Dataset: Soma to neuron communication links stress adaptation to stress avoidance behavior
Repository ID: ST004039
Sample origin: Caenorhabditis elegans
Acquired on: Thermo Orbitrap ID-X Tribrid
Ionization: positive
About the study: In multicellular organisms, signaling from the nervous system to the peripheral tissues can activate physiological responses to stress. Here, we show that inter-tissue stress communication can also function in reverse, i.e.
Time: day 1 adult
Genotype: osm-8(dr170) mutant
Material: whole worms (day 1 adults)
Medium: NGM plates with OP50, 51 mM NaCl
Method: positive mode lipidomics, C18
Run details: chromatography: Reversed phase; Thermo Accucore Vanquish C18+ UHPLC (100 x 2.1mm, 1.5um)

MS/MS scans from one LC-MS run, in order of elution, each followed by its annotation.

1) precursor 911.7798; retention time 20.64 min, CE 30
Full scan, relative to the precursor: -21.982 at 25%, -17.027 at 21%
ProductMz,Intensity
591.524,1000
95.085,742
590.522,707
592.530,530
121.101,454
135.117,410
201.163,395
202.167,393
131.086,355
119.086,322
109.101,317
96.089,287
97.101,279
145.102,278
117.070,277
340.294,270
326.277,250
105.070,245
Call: The ion is C57H103N2O6+. Another ion of the same compound would help confirm this. Estimated probability 0.98.
Peaks:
m/z 95.085 C7H11+
m/z 97.101 C7H13+
m/z 105.070 C8H9+
m/z 109.101 C8H13+
m/z 117.070 C9H9+
m/z 119.086 C9H11+
m/z 121.101 C9H13+
m/z 131.086 C10H11+
m/z 135.117 C10H15+
m/z 145.102 C11H13+
m/z 201.163 C15H21+
m/z 591.524 C40H67N2O+
m/z 592.530 C37H70NO4+

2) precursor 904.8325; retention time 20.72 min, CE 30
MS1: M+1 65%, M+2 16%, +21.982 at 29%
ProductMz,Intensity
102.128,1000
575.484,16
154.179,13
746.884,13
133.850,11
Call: The ion is C57H110NO6+. Estimated probability 0.93.

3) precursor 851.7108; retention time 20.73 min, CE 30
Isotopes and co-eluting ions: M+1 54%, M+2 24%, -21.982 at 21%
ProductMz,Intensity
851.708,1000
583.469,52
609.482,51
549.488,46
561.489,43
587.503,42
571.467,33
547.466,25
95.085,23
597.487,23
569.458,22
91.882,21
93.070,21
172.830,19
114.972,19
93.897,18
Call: Best ion formula, uncertain: C53H96NaO6+.
Peaks:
m/z 93.070 C7H9+
m/z 95.085 C7H11+
m/z 549.488 C35H65O4+
m/z 571.467 C35H64NaO4+
m/z 583.469 C36H64NaO4+
m/z 587.503 C38H67O4+
m/z 597.487 C39H65O4+
m/z 851.708 precursor

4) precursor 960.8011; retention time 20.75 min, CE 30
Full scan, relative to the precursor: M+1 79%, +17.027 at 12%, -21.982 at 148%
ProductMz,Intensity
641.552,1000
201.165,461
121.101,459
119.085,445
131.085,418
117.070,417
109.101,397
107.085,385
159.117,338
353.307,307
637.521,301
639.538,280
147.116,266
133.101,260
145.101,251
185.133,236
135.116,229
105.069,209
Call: The ion is C62H106NO6+. Estimated probability 1.00.
Peaks:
m/z 105.069 C8H9+
m/z 107.085 C8H11+
m/z 109.101 C8H13+
m/z 117.070 C9H9+
m/z 119.085 C9H11+
m/z 121.101 C9H13+
m/z 131.085 C10H11+
m/z 133.101 C10H13+
m/z 135.116 C10H15+
m/z 145.101 C11H13+
m/z 147.116 C11H15+
m/z 159.117 C12H15+
m/z 185.133 C14H17+
m/z 353.307 C25H39N+•
m/z 641.552 C45H71NO+•

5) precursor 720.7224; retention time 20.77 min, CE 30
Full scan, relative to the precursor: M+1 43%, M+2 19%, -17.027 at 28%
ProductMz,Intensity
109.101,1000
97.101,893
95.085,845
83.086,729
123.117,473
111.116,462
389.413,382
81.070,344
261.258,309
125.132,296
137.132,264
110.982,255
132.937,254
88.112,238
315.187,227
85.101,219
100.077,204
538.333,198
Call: Best ion formula, uncertain: C47H94NO3+. Estimated probability 0.57.
Peaks:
m/z 81.070 C6H9+
m/z 83.086 C6H11+
m/z 85.101 C6H13+
m/z 95.085 C7H11+
m/z 97.101 C7H13+
m/z 109.101 C8H13+
m/z 111.116 C8H15+
m/z 123.117 C9H15+
m/z 125.132 C9H17+
m/z 137.132 C10H17+
m/z 261.258 C19H33+
m/z 389.413 C28H53+

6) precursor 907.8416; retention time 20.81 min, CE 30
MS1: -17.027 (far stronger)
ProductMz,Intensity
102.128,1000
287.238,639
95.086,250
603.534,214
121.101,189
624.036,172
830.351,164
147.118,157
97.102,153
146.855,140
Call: The ion is C56H111N2O6+. Another ion of the same compound would help confirm this. Estimated probability 0.90.
Peaks:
m/z 95.086 C7H11+
m/z 97.102 C7H13+
m/z 102.128 C6H16N+
m/z 121.101 C9H13+

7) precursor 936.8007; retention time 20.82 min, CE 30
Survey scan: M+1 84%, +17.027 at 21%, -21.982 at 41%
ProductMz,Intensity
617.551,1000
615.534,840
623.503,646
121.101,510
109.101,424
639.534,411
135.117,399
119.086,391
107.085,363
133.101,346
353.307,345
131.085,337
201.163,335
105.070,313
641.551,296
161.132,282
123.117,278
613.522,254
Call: The ion is C60H106NO6+. Estimated probability 1.00.
Peaks:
m/z 105.070 C8H9+
m/z 107.085 C8H11+
m/z 109.101 C8H13+
m/z 119.086 C9H11+
m/z 121.101 C9H13+
m/z 123.117 C9H15+
m/z 131.085 C10H11+
m/z 133.101 C10H13+
m/z 135.117 C10H15+
m/z 161.132 C12H17+
m/z 201.163 C15H21+
m/z 353.307 C25H39N+•
m/z 615.534 C40H71O4+
m/z 617.551 C43H71NO+•
m/z 623.503 C41H67O4+
m/z 639.534 C42H71O4+
m/z 641.551 C42H73O4+

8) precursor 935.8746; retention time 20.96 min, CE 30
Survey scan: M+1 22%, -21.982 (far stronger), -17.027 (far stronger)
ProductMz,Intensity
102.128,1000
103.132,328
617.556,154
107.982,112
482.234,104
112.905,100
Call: The ion is C58H115N2O6+. Another ion of the same compound would help confirm this. Estimated probability 0.94.
Peaks:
m/z 102.128 C6H16N+

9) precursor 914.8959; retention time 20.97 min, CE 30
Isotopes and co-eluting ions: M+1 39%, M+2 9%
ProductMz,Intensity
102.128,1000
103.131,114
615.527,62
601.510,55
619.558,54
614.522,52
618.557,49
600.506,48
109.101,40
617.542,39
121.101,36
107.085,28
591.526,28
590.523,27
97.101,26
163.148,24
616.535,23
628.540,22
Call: No confident match or formula.

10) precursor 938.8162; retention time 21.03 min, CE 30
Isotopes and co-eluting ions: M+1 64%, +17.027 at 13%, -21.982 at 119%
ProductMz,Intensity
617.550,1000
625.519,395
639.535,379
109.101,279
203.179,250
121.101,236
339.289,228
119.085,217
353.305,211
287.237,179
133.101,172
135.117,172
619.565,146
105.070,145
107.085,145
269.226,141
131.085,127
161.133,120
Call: Likely formula C60H104O6 ([M+NH4]+, ion C60H108NO6+). Estimated probability 1.00.
Peaks:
m/z 105.070 C8H9+
m/z 107.085 C8H11+
m/z 109.101 C8H13+
m/z 119.085 C9H11+
m/z 121.101 C9H13+
m/z 131.085 C10H11+
m/z 133.101 C10H13+
m/z 135.117 C10H15+
m/z 161.133 C12H17+
m/z 203.179 C15H23+
m/z 269.226 C20H29+
m/z 287.237 C20H31O+
m/z 339.289 C21H39O3+
m/z 353.305 C22H41O3+
m/z 617.550 C40H73O4+
m/z 619.565 C40H75O4+
m/z 625.519 C41H69O4+
m/z 639.535 C42H71O4+

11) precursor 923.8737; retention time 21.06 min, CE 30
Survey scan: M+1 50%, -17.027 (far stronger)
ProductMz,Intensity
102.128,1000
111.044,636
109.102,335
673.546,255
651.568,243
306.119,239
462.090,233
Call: The ion is C57H115N2O6+. Another ion of the same compound would help confirm this. Estimated probability 0.94.
Peaks:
m/z 102.128 C6H16N+
m/z 109.102 C8H13+
m/z 111.044 C6H7O2+

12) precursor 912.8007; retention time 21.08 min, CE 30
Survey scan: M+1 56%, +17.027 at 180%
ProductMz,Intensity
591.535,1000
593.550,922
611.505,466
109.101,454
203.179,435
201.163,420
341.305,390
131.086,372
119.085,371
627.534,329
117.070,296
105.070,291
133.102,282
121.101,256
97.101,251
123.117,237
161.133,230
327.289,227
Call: The ion is C58H106NO6+. Estimated probability 0.99.
Peaks:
m/z 97.101 C7H13+
m/z 105.070 C8H9+
m/z 109.101 C8H13+
m/z 117.070 C9H9+
m/z 119.085 C9H11+
m/z 121.101 C9H13+
m/z 123.117 C9H15+
m/z 131.086 C10H11+
m/z 133.102 C10H13+
m/z 161.133 C12H17+
m/z 201.163 C15H21+
m/z 203.179 C15H23+
m/z 327.289 C20H39O3+
m/z 341.305 C21H41O3+
m/z 591.535 C38H71O4+
m/z 593.550 C38H73O4+
m/z 627.534 C41H71O4+

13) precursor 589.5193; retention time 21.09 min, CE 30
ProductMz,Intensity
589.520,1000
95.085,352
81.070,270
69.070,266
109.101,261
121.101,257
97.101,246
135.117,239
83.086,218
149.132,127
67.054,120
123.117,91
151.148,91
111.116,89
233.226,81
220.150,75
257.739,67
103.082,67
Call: The ion is C38H69O4+. Estimated probability 0.99.
Peaks:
m/z 67.054 C5H7+
m/z 69.070 C5H9+
m/z 81.070 C6H9+
m/z 83.086 C6H11+
m/z 95.085 C7H11+
m/z 97.101 C7H13+
m/z 109.101 C8H13+
m/z 111.116 C8H15+
m/z 121.101 C9H13+
m/z 123.117 C9H15+
m/z 135.117 C10H15+
m/z 149.132 C11H17+
m/z 151.148 C11H19+
m/z 233.226 C17H29+
m/z 589.520 precursor

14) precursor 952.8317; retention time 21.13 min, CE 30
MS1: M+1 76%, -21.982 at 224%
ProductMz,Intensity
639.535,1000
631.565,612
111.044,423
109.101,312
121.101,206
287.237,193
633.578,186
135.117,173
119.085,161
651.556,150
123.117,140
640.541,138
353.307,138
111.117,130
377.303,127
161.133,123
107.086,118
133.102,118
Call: Likely formula C61H106O6 ([M+NH4]+, ion C61H110NO6+). Class: Glycerolipids. Estimated probability 1.00.
Peaks:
m/z 107.086 C8H11+
m/z 109.101 C8H13+
m/z 111.044 C6H7O2+
m/z 111.117 C8H15+
m/z 119.085 C9H11+
m/z 121.101 C9H13+
m/z 123.117 C9H15+
m/z 133.102 C10H13+
m/z 135.117 C10H15+
m/z 161.133 C12H17+
m/z 287.237 C20H31O+
m/z 353.307 C25H39N+•
m/z 631.565 C41H75O4+
m/z 639.535 C42H71O4+
m/z 651.556 C40H75O6+

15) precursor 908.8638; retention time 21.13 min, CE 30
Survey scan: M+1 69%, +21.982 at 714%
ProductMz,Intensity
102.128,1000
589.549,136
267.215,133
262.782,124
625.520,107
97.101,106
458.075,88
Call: The ion is C57H114NO6+. Estimated probability 0.91.
Peaks:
m/z 97.101 C7H13+

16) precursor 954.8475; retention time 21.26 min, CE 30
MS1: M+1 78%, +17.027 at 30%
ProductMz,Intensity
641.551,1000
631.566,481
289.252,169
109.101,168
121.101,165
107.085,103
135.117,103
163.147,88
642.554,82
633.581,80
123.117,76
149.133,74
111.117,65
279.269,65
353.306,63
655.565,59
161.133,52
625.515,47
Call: triacylglycerol; TG 58:5; C61H108O6; [M+NH4]+. Sum composition; the individual chains are not resolved.
Peaks:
m/z 107.085 C8H11+
m/z 109.101 C8H13+
m/z 111.117 C8H15+
m/z 121.101 C9H13+
m/z 123.117 C9H15+
m/z 135.117 C10H15+
m/z 149.133 C11H17+
m/z 161.133 C12H17+
m/z 163.147 C12H19+
m/z 289.252 C20H33O+
m/z 631.566 C41H75O4+
m/z 633.581 C41H77O4+
m/z 641.551 C42H73O4+
m/z 655.565 C43H75O4+

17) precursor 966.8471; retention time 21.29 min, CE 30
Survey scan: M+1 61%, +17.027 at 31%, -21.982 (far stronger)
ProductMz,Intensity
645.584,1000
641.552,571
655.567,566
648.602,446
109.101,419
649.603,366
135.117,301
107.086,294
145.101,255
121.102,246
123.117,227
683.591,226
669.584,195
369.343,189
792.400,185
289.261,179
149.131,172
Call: The ion is C62H112NO6+. Estimated probability 0.98.
Peaks:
m/z 107.086 C8H11+
m/z 109.101 C8H13+
m/z 121.102 C9H13+
m/z 123.117 C9H15+
m/z 135.117 C10H15+
m/z 145.101 C11H13+
m/z 645.584 C45H75NO+•
m/z 655.567 C43H75O4+

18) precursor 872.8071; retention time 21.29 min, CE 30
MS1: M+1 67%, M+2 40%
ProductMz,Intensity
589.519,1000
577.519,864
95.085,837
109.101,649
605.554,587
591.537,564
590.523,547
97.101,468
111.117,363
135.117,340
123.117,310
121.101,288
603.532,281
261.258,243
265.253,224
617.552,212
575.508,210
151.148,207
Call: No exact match. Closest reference: TG 53:2 ([M+NH4]+ 890.8171), shifted by -18.0106 (-H2O). (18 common, 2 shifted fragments) That gives C56H106NO5+. The link is tentative.
Peaks:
m/z 95.085 C7H11+
m/z 97.101 C7H13+
m/z 109.101 C8H13+
m/z 111.117 C8H15+
m/z 121.101 C9H13+
m/z 123.117 C9H15+
m/z 135.117 C10H15+
m/z 151.148 C11H19+
m/z 265.253 C18H33O+
m/z 577.519 C37H69O4+
m/z 589.519 C38H69O4+
m/z 603.532 C39H71O4+

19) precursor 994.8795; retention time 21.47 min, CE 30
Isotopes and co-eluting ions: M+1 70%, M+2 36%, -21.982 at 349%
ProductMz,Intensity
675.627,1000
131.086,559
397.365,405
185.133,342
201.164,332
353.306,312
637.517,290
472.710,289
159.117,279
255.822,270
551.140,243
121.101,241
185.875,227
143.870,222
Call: The ion is C64H116NO6+. Estimated probability 0.91.
Peaks:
m/z 121.101 C9H13+
m/z 131.086 C10H11+
m/z 159.117 C12H15+
m/z 185.133 C14H17+
m/z 201.164 C15H21+
m/z 353.306 C25H39N+•
m/z 637.517 C42H69O4+
m/z 675.627 C44H83O4+

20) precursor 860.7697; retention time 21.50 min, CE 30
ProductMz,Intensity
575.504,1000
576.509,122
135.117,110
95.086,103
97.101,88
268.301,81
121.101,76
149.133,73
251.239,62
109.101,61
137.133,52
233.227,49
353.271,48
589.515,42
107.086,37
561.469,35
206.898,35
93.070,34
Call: Likely formula C54H98O6 ([M+NH4]+, ion C54H102NO6+). Estimated probability 0.95.
Peaks:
m/z 95.086 C7H11+
m/z 97.101 C7H13+
m/z 109.101 C8H13+
m/z 121.101 C9H13+
m/z 135.117 C10H15+
m/z 137.133 C10H17+
m/z 575.504 C37H67O4+

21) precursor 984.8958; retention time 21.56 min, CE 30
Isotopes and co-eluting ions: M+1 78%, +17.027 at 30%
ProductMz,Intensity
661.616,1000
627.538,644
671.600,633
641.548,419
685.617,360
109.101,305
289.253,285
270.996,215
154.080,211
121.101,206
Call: [M+NH4]+ of TG 60:4, C63H114O6 (rule-based lipid annotation). Sum composition; the individual chains are not resolved.
Peaks:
m/z 109.101 C8H13+
m/z 121.101 C9H13+
m/z 289.253 C20H33O+
m/z 641.548 C42H73O4+

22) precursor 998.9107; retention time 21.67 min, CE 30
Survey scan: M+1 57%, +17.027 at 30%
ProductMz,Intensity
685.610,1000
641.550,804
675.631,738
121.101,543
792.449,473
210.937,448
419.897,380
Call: triacylglycerol; TG 61:4; C64H116O6; [M+NH4]+.
Peaks:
m/z 121.101 C9H13+
m/z 641.550 C42H73O4+

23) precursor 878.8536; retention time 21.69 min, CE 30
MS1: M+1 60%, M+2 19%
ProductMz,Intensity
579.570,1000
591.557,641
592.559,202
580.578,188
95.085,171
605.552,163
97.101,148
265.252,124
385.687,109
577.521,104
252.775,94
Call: The ion is C56H112NO5+. Class: Glycerolipids. Estimated probability 0.92.
Peaks:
m/z 95.085 C7H11+
m/z 97.101 C7H13+
m/z 265.252 C18H33O+
m/z 579.570 C38H75O3+

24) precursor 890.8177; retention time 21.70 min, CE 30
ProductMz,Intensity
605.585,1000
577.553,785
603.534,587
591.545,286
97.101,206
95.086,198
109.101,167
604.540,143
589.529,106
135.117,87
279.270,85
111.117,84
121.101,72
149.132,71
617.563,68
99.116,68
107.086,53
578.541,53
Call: Likely formula C56H104O6 ([M+NH4]+, ion C56H108NO6+). Estimated probability 0.92.
Peaks:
m/z 95.086 C7H11+
m/z 97.101 C7H13+
m/z 99.116 C7H15+
m/z 107.086 C8H11+
m/z 109.101 C8H13+
m/z 111.117 C8H15+
m/z 121.101 C9H13+
m/z 135.117 C10H15+
m/z 149.132 C11H17+
m/z 577.553 C38H73O3+
m/z 603.534 C39H71O4+
m/z 605.585 C40H77O3+

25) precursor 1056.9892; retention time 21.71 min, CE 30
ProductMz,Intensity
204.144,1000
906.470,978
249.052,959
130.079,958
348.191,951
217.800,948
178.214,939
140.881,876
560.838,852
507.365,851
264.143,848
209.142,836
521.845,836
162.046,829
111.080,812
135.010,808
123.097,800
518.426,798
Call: Not annotated.

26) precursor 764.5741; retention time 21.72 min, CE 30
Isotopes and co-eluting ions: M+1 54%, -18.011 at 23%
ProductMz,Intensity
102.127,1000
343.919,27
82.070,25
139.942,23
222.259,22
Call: Unknown.

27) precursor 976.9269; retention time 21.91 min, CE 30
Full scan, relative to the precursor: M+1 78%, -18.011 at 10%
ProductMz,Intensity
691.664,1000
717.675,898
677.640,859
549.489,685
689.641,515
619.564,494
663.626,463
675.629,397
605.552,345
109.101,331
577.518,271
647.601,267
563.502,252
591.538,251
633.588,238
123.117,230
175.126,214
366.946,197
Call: [M+NH4]+ of TG 59:1, C62H118O6 (rule-based lipid annotation). Only the total of carbons and double bonds is known.
Peaks:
m/z 109.101 C8H13+
m/z 123.117 C9H15+
m/z 563.502 C36H67O4+
m/z 577.518 C37H69O4+
m/z 619.564 C40H75O4+
m/z 663.626 C43H83O4+
m/z 675.629 C44H83O4+
m/z 717.675 C47H89O4+

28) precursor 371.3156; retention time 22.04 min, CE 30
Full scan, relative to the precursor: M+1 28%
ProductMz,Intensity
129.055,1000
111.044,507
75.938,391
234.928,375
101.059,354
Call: The ion is C22H43O4+. Estimated probability 0.97.
Peaks:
m/z 101.059 C5H9O2+
m/z 111.044 C6H7O2+
m/z 129.055 C6H9O3+

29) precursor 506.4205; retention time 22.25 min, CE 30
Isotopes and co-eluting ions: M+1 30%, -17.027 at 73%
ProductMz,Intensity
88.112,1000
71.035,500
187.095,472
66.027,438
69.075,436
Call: Unknown.
